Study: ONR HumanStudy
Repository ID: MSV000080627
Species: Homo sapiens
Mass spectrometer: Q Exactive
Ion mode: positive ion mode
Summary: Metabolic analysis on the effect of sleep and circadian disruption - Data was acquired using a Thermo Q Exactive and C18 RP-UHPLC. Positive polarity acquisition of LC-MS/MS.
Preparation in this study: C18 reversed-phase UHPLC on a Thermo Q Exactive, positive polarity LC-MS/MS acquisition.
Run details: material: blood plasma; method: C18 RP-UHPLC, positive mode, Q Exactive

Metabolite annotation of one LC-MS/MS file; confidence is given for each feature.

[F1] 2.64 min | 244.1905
57.030 (3), 69.941 (3), 84.960 (5), 95.086 (4, C7H11+), 156.105 (4), 163.004 (8), 167.062 (4), 169.087 (4), 176.973 (7), 198.185 (100, C12H24NO+ (loss of CH2O2)), 199.191 (13), 204.929 (4), 228.126 (15), 244.193 (18, C13H26NO3+ (precursor))
Best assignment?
C13H26NO3+; most likely C13H25NO3 as [M+H]+. No structure assigned. Likely class: Carboxylic acids and derivatives. Estimated probability 0.92.

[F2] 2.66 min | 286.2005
60.081 (10, C3H10N+), 85.028 (100, C4H5O2+), 86.032 (5), 97.101 (5, C7H13+), 227.127 (12, C12H19O4+ (loss of C3H9N)), 286.200 (39, C15H28NO4+ (precursor))
What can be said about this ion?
The ion is C15H28NO4+. Likely class: Fatty Acyls. Estimated probability 1.00.

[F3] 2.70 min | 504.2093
197.081 (100, C10H13O4+), 198.087 (12), 261.116 (4), 293.137 (28, C16H21O5+), 294.144 (4)
Identity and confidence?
C22H34NO12+; most likely C22H30O12 as [M+NH4]+. No structure assigned. Estimated probability 0.98.

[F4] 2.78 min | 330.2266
60.081 (8, C3H10N+), 67.055 (21, C5H7+), 77.897 (4), 81.071 (4), 85.029 (22, C4H5O2+), 109.101 (100, C8H13+), 110.105 (12), 127.112 (47, C8H15O+), 145.051 (5), 149.060 (3), 207.125 (4), 271.156 (5), 291.027 (48), 330.227 (98, C17H32NO5+ (precursor))
Annotation?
The ion is C17H32NO5+. Estimated probability 1.00.

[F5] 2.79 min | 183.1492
57.070 (10, C4H9+), 72.081 (100, C4H10N+), 73.084 (5), 100.075 (12, C5H10NO+ (loss of C5H9N)), 156.138 (10, C9H18NO+ (loss of HCN))
What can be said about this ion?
The ion is C10H19N2O+. Estimated probability 1.00.

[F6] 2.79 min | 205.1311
178.120 (73, C9H17NNaO+ (loss of HCN)), 179.124 (10), 196.131 (3), 205.131 (100, C10H18N2NaO+ (precursor))
Best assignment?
The ion is C10H18N2NaO+. Estimated probability 0.94.

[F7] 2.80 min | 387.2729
178.120 (11, C9H17NNaO+), 205.131 (100, C10H18N2NaO+), 206.135 (13)
What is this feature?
The ion is C20H36N4NaO2+. Estimated probability 0.98.

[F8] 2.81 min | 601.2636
130.131 (4), 202.109 (4), 224.109 (7), 227.119 (6), 255.089 (7), 255.112 (100, C15H15N2O2+), 256.119 (17, C12H18NO5+), 257.131 (5, C20H17+), 267.117 (6, C21H15+), 277.955 (4), 283.110 (7), 284.302 (4), 285.123 (40, C16H17N2O3+), 299.143 (19, C22H19O+), 300.151 (19), 301.122 (76, C21H17O2+), 301.159 (45, C22H21O+), 302.125 (16), 302.160 (5), 411.160 (4, C27H23O4+)
Annotation?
C33H37N4O7+; most likely C33H36N4O7 as [M+H]+. No structure assigned. Likely class: Tetrapyrroles and derivatives. Estimated probability 0.97.

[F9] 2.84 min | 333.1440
96.045 (5, C5H6NO+), 136.076 (17, C8H10NO+), 148.078 (13), 162.093 (5), 172.077 (5), 173.085 (4), 174.092 (33, C11H12NO+), 175.096 (4), 188.073 (15), 190.089 (15), 191.081 (75, C10H11N2O2+), 191.121 (5), 192.087 (5), 198.078 (4), 210.093 (4), 212.094 (8), 215.121 (17), 216.102 (39, C13H14NO2+), 216.120 (5), 217.108 (5), 227.084 (4), 227.122 (11), 231.116 (19), 233.131 (5), 241.100 (4), 243.115 (5), 255.087 (5), 255.112 (100, C15H15N2O2+ (loss of C2H6O3)), 256.116 (20), 269.132 (13), 283.110 (13), 297.127 (4), 301.116 (36, C16H17N2O4+ (loss of CH4O)), 302.123 (10), 315.132 (20, C17H19N2O4+ (loss of H2O)), 333.143 (41, C17H21N2O5+ (precursor))
Which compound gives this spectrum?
C17H21N2O5+; most likely C17H20N2O5 as [M+H]+. No structure assigned. Estimated probability 0.95.

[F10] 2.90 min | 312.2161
60.081 (13, C3H10N+), 67.055 (8, C5H7+), 81.070 (10, C6H9+), 85.028 (100, C4H5O2+), 86.032 (9), 93.070 (4, C7H9+), 120.081 (12, C8H10N+), 123.117 (50, C9H15+), 124.120 (6), 144.102 (4, C7H14NO2+), 149.023 (6, C8H5O3+), 151.112 (7, C10H15O+), 166.086 (5, C9H12NO2+), 169.124 (3), 253.143 (19, C14H21O4+ (loss of C3H9N)), 254.150 (4), 312.216 (82, C17H30NO4+ (precursor))
Annotation?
Lipid: CAR 10:2 (C17H29NO4, [M+H]+).

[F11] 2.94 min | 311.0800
68.050 (6), 92.049 (17, C6H6N+), 108.044 (50, C6H6NO+), 109.048 (3), 110.060 (4, C6H8NO+), 127.050 (4, C5H7N2O2+), 154.061 (4, C6H8N3O2+), 155.069 (7), 156.011 (83, C6H6NO2S+), 156.076 (99, C6H10N3O2+), 157.015 (6), 157.080 (7), 173.058 (4), 218.023 (14, C6H8N3O4S+ (loss of C6H7N)), 230.079 (4), 245.102 (22, C12H13N4O2+ (loss of H2O2S)), 246.106 (4), 311.079 (100, C12H15N4O4S+ (precursor))
Best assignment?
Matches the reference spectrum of Sulfadimethoxine. Formula C12H14N4O4S, ion [M+H]+, structure N(c1cc(OC)nc(OC)n1)S(=O)(=O)c1ccc(N)cc1. Could also be Sulfadoxine (COc1ncnc(NS(=O)(=O)c2ccc(N)cc2)c1OC).

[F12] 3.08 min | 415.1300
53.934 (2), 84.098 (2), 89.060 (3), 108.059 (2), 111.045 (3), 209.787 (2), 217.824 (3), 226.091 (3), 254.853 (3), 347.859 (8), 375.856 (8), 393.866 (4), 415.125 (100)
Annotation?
Unknown.

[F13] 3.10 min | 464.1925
86.097 (5, C5H12N+), 137.060 (12, C8H9O2+), 203.070 (75, C12H11O3+), 204.074 (10), 288.128 (5, C9H22NO9+), 288.158 (100, C17H22NO3+), 289.162 (18), 464.192 (8, C23H30NO9+ (precursor))
What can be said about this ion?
C23H30NO9+; most likely C23H29NO9 as [M+H]+. No structure assigned. Estimated probability 0.97.
Ranked candidates for C23H29NO9 [M+H]+: COc1cc(C=CC=CC(=O)N2CCCCC2)ccc1OC1OC(C(=O)O)C(O)C(O)C1O (in silico), p=0.21; COc1ccc(C=CC=CC(=O)N2CCCCC2)cc1OC1OC(C(=O)O)C(O)C(O)C1O (in silico), p=0.03; other, p=0.76

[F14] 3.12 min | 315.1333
80.951 (4), 81.070 (4), 102.092 (5, C5H12NO+), 106.066 (4, C7H8N+), 132.082 (4), 146.061 (4), 149.061 (4), 152.072 (4), 158.100 (4), 188.074 (20), 199.125 (5), 227.117 (100, C14H15N2O+ (loss of C3H4O3)), 228.124 (22), 232.930 (11), 241.137 (6), 253.137 (14), 255.112 (73, C15H15N2O2+ (loss of C2H4O2)), 256.118 (5), 269.128 (47, C16H17N2O2+ (loss of CH2O2)), 270.134 (5), 287.138 (62, C16H19N2O3+ (loss of CO)), 288.145 (16), 297.122 (30, C17H17N2O3+ (loss of H2O)), 298.130 (5), 315.136 (24, C17H19N2O4+ (precursor))
Identity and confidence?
C17H19N2O4+; most likely C17H18N2O4 as [M+H]+. No structure assigned. Estimated probability 0.80.
Ranked candidates for C17H18N2O4 [M+H]+: C=CC1=C(C)C(=O)NC1=Cc1[nH]c(C=O)c(CCC(=O)O)c1C, p=0.27; C=CC1=C(C)C(=Cc2[nH]c(C=O)c(CCC(=O)O)c2C)NC1=O, p=0.06; other, p=0.67

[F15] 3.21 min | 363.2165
97.065 (27, C6H9O+), 107.085 (6), 109.065 (14, C7H9O+), 119.086 (9, C9H11+), 121.065 (100, C8H9O+), 122.068 (9), 123.080 (15, C8H11O+), 135.080 (10, C9H11O+), 143.085 (9, C11H11+), 145.101 (13, C11H13+), 147.080 (7, C10H11O+), 147.117 (13, C11H15+), 157.101 (12, C12H13+), 159.117 (9, C12H15+), 161.096 (6, C11H13O+), 163.112 (9, C11H15O+), 169.101 (10, C13H13+), 173.096 (8, C12H13O+), 175.111 (9, C12H15O+), 185.132 (6, C14H17+), 187.112 (12, C13H15O+), 209.132 (8), 225.127 (8), 239.142 (7), 241.158 (10, C17H21O+), 267.174 (21, C19H23O+ (loss of C2H8O4)), 268.179 (7), 269.189 (14, C19H25O+ (loss of C2H6O4)), 281.189 (8, C20H25O+ (loss of CH6O4)), 291.173 (8, C21H23O+ (loss of H8O4)), 297.184 (11, C20H25O2+ (loss of CH6O3)), 309.184 (24, C21H25O2+ (loss of 3 H2O)), 327.195 (29, C21H27O3+ (loss of 2 H2O)), 328.198 (9), 345.205 (12, C21H29O4+ (loss of H2O)), 363.216 (100, C21H31O5+ (precursor))
Annotation?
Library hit: Hydrocortisone; C21H30O5; [M+H]+; CC12CCC(=O)C=C1CCC1C2C(O)CC2(C)C1CCC2(O)C(=O)CO. Isomers are not excluded.

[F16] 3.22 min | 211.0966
83.022 (4), 84.960 (3), 88.076 (4), 88.953 (15), 105.071 (7), 107.086 (3), 135.118 (4), 137.097 (3), 147.991 (4), 151.075 (92, C9H11O2+ (loss of C2H4O2)), 152.081 (7), 165.091 (100, C10H13O2+ (loss of CH2O2)), 166.096 (11), 193.086 (77, C11H13O3+ (loss of H2O)), 194.090 (13)
Identity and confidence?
C11H15O4+; most likely C11H14O4 as [M+H]+. No structure assigned. Estimated probability 0.99.
Ranked candidates for C11H14O4 [M+H]+: 3-(3,5-dimethoxyphenyl)propanoic acid, COc1cc(CCC(=O)O)cc(OC)c1, p=0.41; other, p=0.59

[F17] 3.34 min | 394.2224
135.080 (51, C9H11O+), 136.084 (5), 208.075 (4), 209.117 (100, C12H17O3+), 210.120 (15)
Identity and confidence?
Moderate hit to Bisphenol A bis(2,3-dihydroxypropyl) ether, O(CC(O)CO)c1ccc(C(C)(C)c2ccc(OCC(O)CO)cc2)cc1; C21H28O6 as [M+NH4]+. The formula is firmer than the structure.

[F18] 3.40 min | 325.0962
68.050 (3), 92.050 (6, C6H6N+), 108.044 (31, C6H6NO+), 123.043 (5), 137.058 (6), 142.061 (42, C5H8N3O2+), 156.011 (100, C6H6NO2S+), 157.017 (5), 170.093 (28, C7H12N3O2+), 231.090 (5), 297.064 (20, C11H13N4O4S+ (loss of C2H4)), 325.096 (92, C13H17N4O4S+ (precursor))
Annotation?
C13H17N4O4S+; most likely C13H16N4O4S as [M+H]+. No structure assigned. Estimated probability 0.99.
Ranked candidates for C13H16N4O4S [M+H]+: CCOc1nc(NS(=O)(=O)c2ccc(N)cc2)cc(OC)n1 (in silico), p=0.09; CCOc1cc(NS(=O)(=O)c2ccc(N)cc2)nc(OC)n1 (in silico), p=0.05; CCOc1cc(OC)nc(NS(=O)(=O)c2ccc(N)cc2)n1 (in silico), p=0.03; other, p=0.83
